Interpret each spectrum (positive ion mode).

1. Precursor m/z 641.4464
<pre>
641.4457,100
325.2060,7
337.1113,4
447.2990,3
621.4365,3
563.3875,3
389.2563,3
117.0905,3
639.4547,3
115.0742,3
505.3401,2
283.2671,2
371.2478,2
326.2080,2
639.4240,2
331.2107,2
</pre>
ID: Not annotated. Observed at 8.7 min.

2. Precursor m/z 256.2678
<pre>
256.2682,100 = C16H34NO+ precursor
84.0825,24 = C5H10N+
238.2566,15 = C16H32N+ loss of H2O
83.0873,8 = C6H11+
69.0715,8 = C5H9+
97.1030,6 = C7H13+
98.0993,5
70.0676,5
224.2386,3 = C15H30N+ loss of CH4O
81.0721,3 = C6H9+
95.0887,3
85.0994,2
126.1317,2
210.2223,2 = C14H28N+ loss of C2H6O
196.2075,2 = C13H26N+ loss of C3H8O
79.0562,2 = C6H7+
67.0560,2 = C5H7+
71.0889,2
111.1206,2
</pre>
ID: Ion C16H34NO+, likely [M+H]+ of C16H33NO; structure open. Observed at 8.7 min.

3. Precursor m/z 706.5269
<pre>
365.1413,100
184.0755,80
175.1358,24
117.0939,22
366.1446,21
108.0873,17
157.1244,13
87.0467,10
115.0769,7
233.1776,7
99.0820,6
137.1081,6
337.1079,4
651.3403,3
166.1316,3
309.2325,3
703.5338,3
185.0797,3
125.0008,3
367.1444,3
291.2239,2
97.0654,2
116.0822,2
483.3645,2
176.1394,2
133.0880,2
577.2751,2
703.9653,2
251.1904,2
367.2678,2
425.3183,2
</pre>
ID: Unassigned. Observed at 9.2 min.

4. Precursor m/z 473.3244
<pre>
361.1979,100 = C21H30O3P+
305.1351,47 = C17H22O3P+
362.2015,25
417.2609,21 = C25H38O3P+ loss of C4H8
249.0705,20
306.1367,9
418.2660,6
363.2018,3
250.0755,3
473.3222,2 = C29H46O3P+ precursor
</pre>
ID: Ion C29H46O3P+, likely [M+H]+ of C29H45O3P; structure open. Observed at 9.3 min.
Chance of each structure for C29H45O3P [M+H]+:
CC(C)(C)c1ccc(OP(C)(=O)Oc2ccc(C(C)(C)C)cc2C(C)(C)C)c(C(C)(C)C)c1: 0.25
bis(2,4-ditert-butylphenyl) methyl phosphite, COP(Oc1ccc(C(C)(C)C)cc1C(C)(C)C)Oc1ccc(C(C)(C)C)cc1C(C)(C)C: 0.14
Cc1cc(C(C)(C)C)c(OP(O)Oc2ccc(C(C)(C)C)cc2C(C)(C)C)c(C(C)(C)C)c1: 0.11
not listed: 0.50

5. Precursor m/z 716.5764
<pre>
264.2716,100 = C18H34N+
518.4985,29 = C34H64NO2+
252.2720,20 = C17H34N+
265.2750,20
536.5101,18 = C34H66NO3+
282.2823,14 = C18H36NO+
519.5012,13
506.4987,9 = C33H64NO2+
537.5142,7
698.5638,6 = C40H76NO8+ loss of H2O
520.5132,6 = C34H66NO2+
272.2606,5 = C16H34NO2+
253.2764,4
699.5665,4
283.2840,3
507.5006,3
266.2786,3
247.2446,2
</pre>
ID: Ion C40H78NO9+, likely [M+H]+ of C40H77NO9; structure open. Observed at 9.8 min.

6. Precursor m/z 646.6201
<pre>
264.2706,100 = C18H34N+
262.2554,56 = C18H32N+
337.1074,47
265.2741,19
282.2837,17 = C18H36NO+
628.6071,14 = C42H78NO2+ loss of H2O
263.2592,11
280.2684,8 = C18H34NO+
252.2684,8 = C17H34N+
629.6172,6
632.6469,5
250.2571,5 = C17H32N+
338.1130,4
284.2959,4
610.5947,4
266.2840,3
630.6210,2
611.5967,2
283.2840,2
</pre>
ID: Lipid: Cer 42:3;O2 (C42H79NO3, [M+H]+). Only the total of carbons and double bonds is known. Observed at 10.1 min.

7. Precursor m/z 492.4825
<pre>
264.2708,100 = C18H34N+
236.2397,50 = C16H30N+
265.2728,22
282.2816,17 = C18H36NO+
237.2426,12
252.2685,12 = C17H34N+
224.2401,10 = C15H30N+
254.2500,8 = C16H32NO+
336.8057,5
426.7998,5
381.8017,4
283.2870,4
256.2716,3
492.4804,3 = C32H62NO2+ precursor
318.7924,3
264.2223,3
408.7917,2
291.8090,2
354.8172,2
</pre>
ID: Lipid: Cer 32:1;O2 (C32H63NO3, [M+H-H2O]+). Observed at 10.3 min.

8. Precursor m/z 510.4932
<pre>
264.2712,100 = C18H34N+
236.2401,47 = C16H30N+
265.2750,22
282.2828,16 = C18H36NO+
252.2702,12 = C17H34N+
237.2420,8
254.2503,6 = C16H32NO+
224.2393,6 = C15H30N+
283.2839,4
492.4836,4
253.2726,2
</pre>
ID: Lipid: Cer 32:1;O2 (C32H63NO3, [M+H]+). Observed at 10.3 min.

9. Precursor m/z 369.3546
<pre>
147.1184,100 = C11H15+
161.1340,71 = C12H17+
135.1175,47 = C10H15+
369.3560,43 = C27H45+ precursor
109.1032,40 = C8H13+
95.0863,35 = C7H11+
175.1495,33 = C13H19+
119.0868,29 = C9H11+
105.0708,28 = C8H9+
133.1011,28 = C10H13+
107.0864,24 = C8H11+
215.1822,21 = C16H23+
81.0705,20 = C6H9+
149.1343,16 = C11H17+
121.1019,15 = C9H13+
93.0710,15 = C7H9+
187.1495,14 = C14H19+
148.1214,13
123.1184,13 = C9H15+
159.1176,12 = C12H15+
201.1656,12 = C15H21+
163.1513,11
203.1793,10 = C15H23+
257.2283,9 = C19H29+
259.2456,9 = C19H31+
83.0867,9 = C6H11+
137.1342,9 = C10H17+
173.1336,9 = C13H17+
145.1020,9 = C11H13+
217.1983,9 = C16H25+
189.1648,8 = C14H21+
229.1973,8 = C17H25+
243.2109,7 = C18H27+
273.2611,7 = C20H33+ loss of C7H12
131.0883,6 = C10H11+
97.1027,6 = C7H13+
</pre>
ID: Ion formula C27H45+; adduct and structure open. Observed at 10.5 min.

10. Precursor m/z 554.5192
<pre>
264.2706,100 = C18H34N+
252.2705,30 = C17H34N+
265.2745,24
282.2830,17 = C18H36NO+
268.3051,6
253.2730,6
518.4960,5 = C34H64NO2+ loss of 2 H2O
283.2823,4
536.5067,3
272.2610,3
107.0882,3
309.2805,2
506.4906,2
269.3046,2
109.1032,2
519.4907,2
538.5176,2
121.1017,2
</pre>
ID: Ion C34H68NO4+, likely [M+H]+ of C34H67NO4; structure open. Observed at 10.5 min.

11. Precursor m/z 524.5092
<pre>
250.2548,100 = C17H32N+
251.2586,20
264.2704,15 = C18H34N+
268.2669,14 = C17H34NO+
238.2538,9 = C16H32N+
522.5601,6
522.6007,3
506.5017,3
236.2418,3
265.2721,3
269.2722,3
282.2785,3
239.2575,3
256.2663,3
522.5032,2
507.5106,2
</pre>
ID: Ion C33H66NO3+, likely [M+H]+ of C33H65NO3; structure open. Observed at 10.6 min.

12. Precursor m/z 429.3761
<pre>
165.0927,100 = C10H13O2+
177.0923,15 = C11H13O2+
205.1237,15 = C13H17O2+
164.0847,14
163.1134,13 = C11H15O+
166.0957,12
191.1080,11 = C12H15O2+
429.3766,10 = C29H49O2+ precursor
219.1396,8 = C14H19O2+
149.0974,8 = C10H13O+
233.1547,5 = C15H21O2+
137.0969,4 = C9H13O+
201.1307,4
175.1138,4
187.1145,3
173.1341,3
159.1171,3
206.1240,3
136.0883,2
135.0818,2
179.1061,2
192.1133,2
247.1702,2
121.0690,2
189.1302,2
177.1285,2
</pre>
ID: Ion C29H49O2+, likely [M+H]+ of C29H48O2; structure open. Observed at 10.6 min.
Chance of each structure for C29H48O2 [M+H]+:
C=C(C)CCCC(C)CCCC(C)CCCC1(C)CCc2c(C)c(O)c(C)c(C)c2O1: 0.30
C=C(C)C(CCC(C)CCCC(C)C)CCC1(C)CCc2c(C)c(O)c(C)c(C)c2O1: 0.03
not listed: 0.67

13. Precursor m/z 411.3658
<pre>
411.3662,100 = C29H47O+ precursor
157.1026,7 = C12H13+
81.0703,7 = C6H9+
95.0867,5 = C7H11+
107.0516,4 = C7H7O+
135.1167,3 = C10H15+
109.1017,2 = C8H13+
93.0700,2 = C7H9+
107.0851,2 = C8H11+
131.0869,2 = C10H11+
163.1504,2 = C12H19+
175.1162,2
393.3526,2 = C29H45+ loss of H2O
185.1327,2 = C14H17+
143.0885,2
197.1336,2 = C15H17+
123.1194,2 = C9H15+
149.1344,2 = C11H17+
137.1343,2 = C10H17+
171.1146,1
177.1658,1 = C13H21+
105.0705,1 = C8H9+
213.1625,1
79.0542,1 = C6H7+
82.0725,1
187.1499,1 = C14H19+
243.1810,1
145.1007,1 = C11H13+
91.0531,1 = C7H7+
121.1015,1 = C9H13+
111.1164,1 = C8H15+
159.1181,1 = C12H15+
147.1191,1 = C11H15+
205.1903,1
133.1028,1 = C10H13+
150.1376,1
</pre>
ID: Ion formula probably C29H47O+. Observed at 10.7 min.
Chance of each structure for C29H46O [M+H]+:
4,4-Dimethylcholesta-8,14,24-trienol, CC(C)=CCCC(C)C1CC=C2C3=C(CCC21C)C1(C)CCC(O)C(C)(C)C1CC3: 0.07
C=C(C)C(=C)CCC(C)C1CCC2C3CC(OC)C45CC4CCC5(C)C3CCC12C: 0.03
not listed: 0.90

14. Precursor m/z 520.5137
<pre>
264.2709,100 = C18H34N+
265.2747,20
282.2829,15 = C18H36NO+
252.2718,10 = C17H34N+
283.2860,4
253.2744,2
</pre>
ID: Fragments are those of a ceramide. Mass fits Cer 18:1;O2/16:0, C34H67NO3, as [M+H-H2O]+. Double-bond positions are not determined. Observed at 10.8 min.

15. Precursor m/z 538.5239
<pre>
264.2713,100 = C18H34N+
265.2749,22
282.2820,18 = C18H36NO+
252.2709,11 = C17H34N+
283.2849,3
520.5138,3
236.2401,2
253.2744,2
</pre>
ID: [M+H]+ of Cer 18:1;O2/16:0, C34H67NO3 (rule-based lipid annotation). Observed at 10.8 min.

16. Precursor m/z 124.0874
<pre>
124.0875,100 = C6H10N3+ precursor
83.0616,32 = C4H7N2+ loss of C2H3N
107.0605,14 = C6H7N2+ loss of NH3
122.0965,4
106.0668,3
108.0699,3
109.0746,3
66.0341,3 = C4H4N+ loss of C2H6N2
84.0617,2
105.0465,2
64.9272,2
121.0883,2
</pre>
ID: Ion formula C6H10N3+; adduct and structure open. Observed at 12.2 min.

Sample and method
Organism: Homo sapiens
Mass spectrometer: maXis
Preparation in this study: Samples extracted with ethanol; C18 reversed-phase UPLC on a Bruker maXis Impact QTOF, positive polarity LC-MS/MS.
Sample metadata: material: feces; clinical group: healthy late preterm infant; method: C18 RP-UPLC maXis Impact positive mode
